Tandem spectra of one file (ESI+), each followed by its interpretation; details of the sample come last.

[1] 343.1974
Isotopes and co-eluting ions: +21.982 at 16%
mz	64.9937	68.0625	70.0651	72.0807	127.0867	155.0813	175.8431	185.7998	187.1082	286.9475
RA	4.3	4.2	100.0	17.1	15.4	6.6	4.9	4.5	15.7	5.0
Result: Likely formula C15H26N4O5 ([M+H]+, ion C15H27N4O5+). Class: Polypeptides. (p = 0.98). Elutes at 7.0 min. Collision energy 50.
Candidates for C15H26N4O5 [M+H]+, with the chance of each: 0.23 CC(NC(=O)C1CCCN1C(=O)CNC(=O)C(N)C(C)C)C(=O)O (in silico) | 0.77 something else

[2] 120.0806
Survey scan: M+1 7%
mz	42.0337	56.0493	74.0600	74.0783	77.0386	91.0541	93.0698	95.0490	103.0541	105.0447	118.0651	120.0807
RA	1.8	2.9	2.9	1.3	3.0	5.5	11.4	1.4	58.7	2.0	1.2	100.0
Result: Ion formula C8H10N+; adduct and structure open. May be an in-source fragment. (p = 1.00). Elutes at 7.0 min. Collision energy 50.

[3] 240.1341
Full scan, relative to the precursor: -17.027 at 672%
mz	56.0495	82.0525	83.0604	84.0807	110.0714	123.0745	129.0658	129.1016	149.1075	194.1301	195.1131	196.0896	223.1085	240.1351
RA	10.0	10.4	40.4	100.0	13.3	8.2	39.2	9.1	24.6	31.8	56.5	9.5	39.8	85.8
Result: Ion formula C11H18N3O3+; adduct and structure open. Class: Carboxylic acids and derivatives. (p = 0.99). Elutes at 7.0 min. Collision energy 50.

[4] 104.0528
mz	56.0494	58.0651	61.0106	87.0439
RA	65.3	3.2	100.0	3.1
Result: Likely formula C4H9NS ([M+H]+, ion C4H10NS+). (p = 0.94). Elutes at 7.0 min. Collision energy 50.
Candidates for C4H9NS [M+H]+, with the chance of each: 0.17 CSCCC=N (in silico) | 0.10 1-(methylsulfanylmethyl)aziridine, CSCN1CC1 | 0.05 N-(methylsulfanylmethyl)ethenamine, C=CNCSC | 0.68 something else

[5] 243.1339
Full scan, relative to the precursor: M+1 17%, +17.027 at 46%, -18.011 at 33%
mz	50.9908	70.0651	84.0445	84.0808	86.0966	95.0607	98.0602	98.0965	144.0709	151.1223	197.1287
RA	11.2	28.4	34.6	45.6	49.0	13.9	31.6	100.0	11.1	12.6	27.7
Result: Assigned ions: 98.0965 C6H12N+, 98.0602 C5H8NO+, 86.0966 C5H12N+, 84.0808 C5H10N+, 84.0445 C4H6NO+, 70.0651 C4H8N+. Ion formula C11H19N2O4+; adduct and structure open. (p = 0.99). Elutes at 7.0 min. Collision energy 50.

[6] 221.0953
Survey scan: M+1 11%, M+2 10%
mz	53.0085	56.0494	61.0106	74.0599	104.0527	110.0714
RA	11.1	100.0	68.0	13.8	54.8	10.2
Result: Likely formula C8H16N2O3S ([M+H]+, ion C8H17N2O3S+). Class: Carboxylic acids and derivatives. (p = 0.99). Elutes at 7.0 min. Collision energy 50.
Candidates for C8H16N2O3S [M+H]+, with the chance of each: 0.43 H-Met-Ala-OH, CSCCC(N)C(=O)NC(C)C(=O)O | 0.21 Alanyl-methionine, CSCCC(NC(=O)C(C)N)C(=O)O | 0.36 something else

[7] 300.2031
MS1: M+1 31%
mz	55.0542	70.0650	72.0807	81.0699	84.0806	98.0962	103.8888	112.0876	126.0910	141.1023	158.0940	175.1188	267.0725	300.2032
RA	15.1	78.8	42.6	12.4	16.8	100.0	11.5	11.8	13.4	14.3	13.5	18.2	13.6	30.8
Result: Likely formula C13H25N5O3 ([M+H]+, ion C13H26N5O3+). Class: Carboxylic acids and derivatives. (p = 0.83). Elutes at 7.0 min. Collision energy 50.

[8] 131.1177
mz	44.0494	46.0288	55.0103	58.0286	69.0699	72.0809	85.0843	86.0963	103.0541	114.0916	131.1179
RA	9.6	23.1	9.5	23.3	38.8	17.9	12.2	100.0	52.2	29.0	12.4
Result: Fragment formulas: 114.0916 C6H12NO+, 86.0963 C5H12N+, 69.0699 C5H9+. Likely formula C6H14N2O ([M+H]+, ion C6H15N2O+). Class: Carboxylic acids and derivatives. (p = 0.96). Elutes at 7.0 min. Collision energy 50.
Candidates for C6H14N2O [M+H]+, with the chance of each: 0.45 N-(5-aminopentyl)formamide, NCCCCCNC=O | 0.55 something else

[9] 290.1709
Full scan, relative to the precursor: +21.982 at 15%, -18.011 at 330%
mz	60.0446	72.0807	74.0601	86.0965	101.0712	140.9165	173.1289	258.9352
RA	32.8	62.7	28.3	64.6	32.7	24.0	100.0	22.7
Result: Likely formula C12H23N3O5 ([M+H]+, ion C12H24N3O5+). (p = 0.97). Elutes at 7.0 min. Collision energy 50.
Candidates for C12H23N3O5 [M+H]+, with the chance of each: 0.06 Ser-Ile-Ala, CCC(C)C(NC(=O)C(N)CO)C(=O)NC(C)C(=O)O | 0.05 Ser-Leu-Ala, CC(C)CC(NC(=O)C(N)CO)C(=O)NC(C)C(=O)O | 0.04 Leu-Ser-Ala, CC(C)CC(N)C(=O)NC(CO)C(=O)NC(C)C(=O)O | 0.85 something else

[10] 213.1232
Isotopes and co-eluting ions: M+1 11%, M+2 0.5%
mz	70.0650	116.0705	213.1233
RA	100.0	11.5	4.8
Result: Assigned ions: 116.0705 C5H10NO2+, 70.0650 C4H8N+. Ion formula C10H17N2O3+; adduct and structure open. Class: Carboxylic acids and derivatives. May be an in-source fragment. (p = 1.00). Elutes at 7.0 min. Collision energy 50.

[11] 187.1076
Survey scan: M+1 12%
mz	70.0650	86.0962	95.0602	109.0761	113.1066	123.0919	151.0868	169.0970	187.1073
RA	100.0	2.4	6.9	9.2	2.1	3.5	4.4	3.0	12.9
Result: Assigned ions: 109.0761 C6H9N2+, 70.0650 C4H8N+. Ion formula C8H15N2O3+; adduct and structure open. May be an in-source fragment. (p = 1.00). Elutes at 7.1 min. Collision energy 50.

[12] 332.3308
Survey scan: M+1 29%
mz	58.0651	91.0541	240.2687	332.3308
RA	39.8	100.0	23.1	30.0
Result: Fragment formulas: 240.2687 C16H34N+, 91.0541 C7H7+, 58.0651 C3H8N+. Ion formula C23H42N+; adduct and structure open. Class: Benzene and substituted derivatives. (p = 1.00). Elutes at 7.1 min. Collision energy 50.

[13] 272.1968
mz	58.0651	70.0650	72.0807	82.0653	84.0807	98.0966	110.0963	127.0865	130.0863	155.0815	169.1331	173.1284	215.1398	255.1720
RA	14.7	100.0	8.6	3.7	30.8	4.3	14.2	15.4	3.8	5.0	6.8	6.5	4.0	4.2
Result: Likely formula C13H25N3O3 ([M+H]+, ion C13H26N3O3+). Class: Carboxylic acids and derivatives. (p = 0.91). Elutes at 7.1 min. Collision energy 50.

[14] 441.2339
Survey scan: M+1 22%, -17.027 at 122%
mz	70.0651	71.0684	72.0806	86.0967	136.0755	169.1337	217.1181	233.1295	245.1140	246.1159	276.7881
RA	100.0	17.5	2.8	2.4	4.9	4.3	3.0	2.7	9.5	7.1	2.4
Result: Likely formula C20H32N4O7 ([M+H]+, ion C20H33N4O7+). Class: Polypeptides. (p = 0.97). Elutes at 7.1 min. Collision energy 50.
Candidates for C20H32N4O7 [M+H]+, with the chance of each: 0.16 CC(C)C(NC(=O)C1CCCN1)C(=O)N1CCCC1C(=O)NC(CCC(=O)O)C(=O)O (in silico) | 0.03 CC(C)C(N)C(=O)N1CCCC1C(=O)N1CCCC1C(=O)NC(CCC(=O)O)C(=O)O (in silico) | 0.81 something else

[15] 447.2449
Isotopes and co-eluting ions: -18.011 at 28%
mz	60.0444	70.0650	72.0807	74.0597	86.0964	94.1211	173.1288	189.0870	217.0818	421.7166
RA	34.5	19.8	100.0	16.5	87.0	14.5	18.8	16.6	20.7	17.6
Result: Likely formula C19H34N4O8 ([M+H]+, ion C19H35N4O8+). (p = 0.96). Elutes at 7.1 min. Collision energy 50.

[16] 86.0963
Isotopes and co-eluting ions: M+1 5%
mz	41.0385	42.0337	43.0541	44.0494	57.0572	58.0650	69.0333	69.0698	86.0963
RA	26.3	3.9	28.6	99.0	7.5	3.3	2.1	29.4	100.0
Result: Ion formula C5H12N+; adduct and structure open. May be an in-source fragment. (p = 1.00). Elutes at 7.1 min. Collision energy 50.

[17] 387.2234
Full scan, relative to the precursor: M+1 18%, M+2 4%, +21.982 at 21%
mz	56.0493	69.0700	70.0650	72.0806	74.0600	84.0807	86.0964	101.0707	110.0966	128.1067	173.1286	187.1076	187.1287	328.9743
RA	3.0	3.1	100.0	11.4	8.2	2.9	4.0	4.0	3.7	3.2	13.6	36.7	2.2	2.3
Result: Likely formula C17H30N4O6 ([M+H]+, ion C17H31N4O6+). (p = 0.96). Elutes at 7.1 min. Collision energy 50.
Candidates for C17H30N4O6 [M+H]+, with the chance of each: 0.17 CC(NC(=O)C1CCCN1C(=O)C(NC(=O)C(N)C(C)O)C(C)C)C(=O)O (in silico) | 0.83 something else

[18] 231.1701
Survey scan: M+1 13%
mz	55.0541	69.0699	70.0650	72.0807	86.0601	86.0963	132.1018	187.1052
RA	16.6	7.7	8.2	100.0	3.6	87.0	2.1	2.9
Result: [M+H]+ of C11H22N2O3. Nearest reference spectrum ValylIsoleucine, CCC(C)C(NC(=O)C(N)C(C)C)C(=O)O; the fit is partial, so an isomer is as likely. Belongs to Carboxylic acids and derivatives. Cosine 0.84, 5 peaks. Elutes at 7.1 min. Collision energy 50.

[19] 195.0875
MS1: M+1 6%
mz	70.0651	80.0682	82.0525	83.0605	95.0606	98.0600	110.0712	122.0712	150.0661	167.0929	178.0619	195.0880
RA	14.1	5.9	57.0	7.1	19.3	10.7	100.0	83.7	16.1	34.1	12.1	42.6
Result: Fragments: 122.0712 C6H8N3+, 110.0712 C5H8N3+. Ion formula C8H11N4O2+; adduct and structure open. Class: Carboxylic acids and derivatives. May be an in-source fragment. (p = 1.00). Elutes at 7.1 min. Collision energy 50.

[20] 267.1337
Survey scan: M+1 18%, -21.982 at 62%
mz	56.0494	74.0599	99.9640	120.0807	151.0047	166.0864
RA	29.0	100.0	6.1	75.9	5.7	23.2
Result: Fragments: 120.0807 C8H10N+, 74.0599 C3H8NO+. [M+H]+ of C13H18N2O4: H-Thr-Phe-OH, CC(O)C(N)C(=O)NC(Cc1ccccc1)C(=O)O, or an isomer much like it. Class: Carboxylic acids and derivatives. (p = 0.92). Elutes at 7.1 min. Collision energy 50.
Candidates for C13H18N2O4 [M+H]+, with the chance of each: 0.92 H-Thr-Phe-OH, CC(O)C(N)C(=O)NC(Cc1ccccc1)C(=O)O | 0.08 something else

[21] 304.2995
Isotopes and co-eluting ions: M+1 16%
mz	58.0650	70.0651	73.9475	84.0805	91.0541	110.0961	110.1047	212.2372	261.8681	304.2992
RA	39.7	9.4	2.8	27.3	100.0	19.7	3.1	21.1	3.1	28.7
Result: Peaks explained: 91.0541 C7H7+, 58.0650 C3H8N+. Ion formula C21H38N+; adduct and structure open. Class: Benzene and substituted derivatives. (p = 1.00). Elutes at 7.1 min. Collision energy 50.

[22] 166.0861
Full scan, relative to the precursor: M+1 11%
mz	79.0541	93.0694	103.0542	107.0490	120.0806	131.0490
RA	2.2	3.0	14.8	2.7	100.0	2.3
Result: Neutral formula C9H11NO2 ([M+H]+); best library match Phenylalanine, SMILES NC(Cc1ccccc1)C(=O)O. A positional isomer or stereoisomer could give the same spectrum. Compound class: Organic acids and derivatives / Carboxylic acids and derivatives. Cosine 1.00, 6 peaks. Possibly an in-source product of scan 20. Elutes at 7.1 min. Collision energy 50.

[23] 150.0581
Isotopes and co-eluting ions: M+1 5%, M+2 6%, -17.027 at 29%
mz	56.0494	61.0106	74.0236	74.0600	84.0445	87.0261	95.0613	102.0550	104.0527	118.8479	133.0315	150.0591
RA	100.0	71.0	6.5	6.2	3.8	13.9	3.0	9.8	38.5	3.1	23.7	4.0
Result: Assigned ions: 133.0315 C5H9O2S+, 104.0527 C4H10NS+, 102.0550 C4H8NO2+, 87.0261 C4H7S+, 61.0106 C2H5S+, 56.0494 C3H6N+. Putatively Methionine (C5H11NO2S, [M+H]+): CSCCC(N)C(=O)O. Belongs to Organic acids and derivatives > Carboxylic acids and derivatives. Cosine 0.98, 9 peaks. Elutes at 7.1 min. Collision energy 50.

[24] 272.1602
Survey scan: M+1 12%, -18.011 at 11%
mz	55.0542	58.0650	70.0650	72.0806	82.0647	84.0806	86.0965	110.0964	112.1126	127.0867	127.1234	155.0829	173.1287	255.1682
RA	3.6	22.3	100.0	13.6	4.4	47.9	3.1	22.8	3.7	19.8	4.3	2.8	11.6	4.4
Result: Likely formula C12H21N3O4 ([M+H]+, ion C12H22N3O4+). Class: Carboxylic acids and derivatives. (p = 0.96). Elutes at 7.1 min. Collision energy 50.
Candidates for C12H21N3O4 [M+H]+, with the chance of each: 0.30 Pro-Val-Gly, CC(C)C(NC(=O)C1CCCN1)C(=O)NCC(=O)O | 0.04 Pro-Gly-Val, CC(C)C(NC(=O)CNC(=O)C1CCCN1)C(=O)O | 0.66 something else

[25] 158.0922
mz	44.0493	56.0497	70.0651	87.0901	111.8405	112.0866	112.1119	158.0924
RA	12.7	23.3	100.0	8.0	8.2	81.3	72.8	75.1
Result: Likely formula C6H11N3O2 ([M+H]+, ion C6H12N3O2+). Class: Carboxylic acids and derivatives. (p = 0.94). Elutes at 7.1 min. Collision energy 50.
Candidates for C6H11N3O2 [M+H]+, with the chance of each: 0.18 2-amino-5-(cyanoamino)pentanoic acid, N#CNCCCC(N)C(=O)O | 0.18 NC1=NCCCC(C(=O)O)N1 | 0.04 2-amino-2-(propyliminomethylimino)acetic acid, CCCN=CN=C(N)C(=O)O | 0.60 something else

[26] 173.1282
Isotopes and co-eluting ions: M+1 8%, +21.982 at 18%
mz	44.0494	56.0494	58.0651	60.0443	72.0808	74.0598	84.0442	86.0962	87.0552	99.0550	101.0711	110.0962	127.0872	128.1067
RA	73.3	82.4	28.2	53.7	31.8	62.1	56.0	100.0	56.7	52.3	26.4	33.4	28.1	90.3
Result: Ion formula C8H17N2O2+; adduct and structure open. (p = 0.99). Elutes at 7.1 min. Collision energy 50.

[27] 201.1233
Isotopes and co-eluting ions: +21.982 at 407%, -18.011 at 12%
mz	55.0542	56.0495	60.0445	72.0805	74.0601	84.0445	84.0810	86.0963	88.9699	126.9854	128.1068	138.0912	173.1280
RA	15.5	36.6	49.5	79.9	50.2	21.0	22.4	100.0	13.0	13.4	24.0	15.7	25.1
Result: Ion formula C9H17N2O3+; adduct and structure open. Class: Carboxylic acids and derivatives. (p = 1.00). Elutes at 7.1 min. Collision energy 50.

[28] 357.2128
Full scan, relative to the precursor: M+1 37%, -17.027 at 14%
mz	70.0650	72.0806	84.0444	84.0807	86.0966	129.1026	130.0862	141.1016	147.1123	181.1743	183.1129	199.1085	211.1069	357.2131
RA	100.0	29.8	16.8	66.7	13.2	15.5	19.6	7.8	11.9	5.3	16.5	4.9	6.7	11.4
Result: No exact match. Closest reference: PyroGlu-Pro-Lys, NCCCCC(NC(=O)C1CCCN1C(=O)C1CCC(=O)N1)C(=O)O ([M+H]+ 355.1976), shifted by +2.0157 (+H2). So [M+H]+ of C16H28N4O5. Suggests two more hydrogens (a reduced form). The scaffold is a hypothesis. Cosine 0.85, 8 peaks. Elutes at 7.1 min. Collision energy 50.

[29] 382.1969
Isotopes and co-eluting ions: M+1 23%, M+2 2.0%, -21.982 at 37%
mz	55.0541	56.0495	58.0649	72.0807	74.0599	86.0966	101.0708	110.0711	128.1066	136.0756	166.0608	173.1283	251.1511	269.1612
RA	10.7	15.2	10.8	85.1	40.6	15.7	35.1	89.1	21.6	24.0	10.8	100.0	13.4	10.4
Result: Likely formula C18H27N3O6 ([M+H]+, ion C18H28N3O6+). Class: Polypeptides. (p = 0.97). Elutes at 7.1 min. Collision energy 50.
Candidates for C18H27N3O6 [M+H]+, with the chance of each: 0.50 Thr-Val-Tyr, CC(C)C(NC(=O)C(N)C(C)O)C(=O)NC(Cc1ccc(O)cc1)C(=O)O | 0.04 Val-Thr-Tyr, CC(C)C(N)C(=O)NC(C(=O)NC(Cc1ccc(O)cc1)C(=O)O)C(C)O | 0.46 something else

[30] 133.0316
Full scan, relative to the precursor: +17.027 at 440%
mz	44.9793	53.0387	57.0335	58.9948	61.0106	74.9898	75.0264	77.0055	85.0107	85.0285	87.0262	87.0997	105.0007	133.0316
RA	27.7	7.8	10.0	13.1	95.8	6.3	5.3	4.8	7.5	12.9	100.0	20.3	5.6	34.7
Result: Likely formula C5H8O2S ([M+H]+, ion C5H9O2S+). (p = 0.91). Elutes at 7.1 min. Collision energy 50.
Candidates for C5H8O2S [M+H]+, with the chance of each: 0.42 3-methylsulfanyloxolan-2-one, CSC1CCOC1=O | 0.58 something else

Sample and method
Sample origin: Escherichia coli
Acquired on: Thermo Orbitrap Exploris 240
Material: culture supernatant
Time: 0 h
Dose: 4x MIC
Strain: clinical isolate
Dataset: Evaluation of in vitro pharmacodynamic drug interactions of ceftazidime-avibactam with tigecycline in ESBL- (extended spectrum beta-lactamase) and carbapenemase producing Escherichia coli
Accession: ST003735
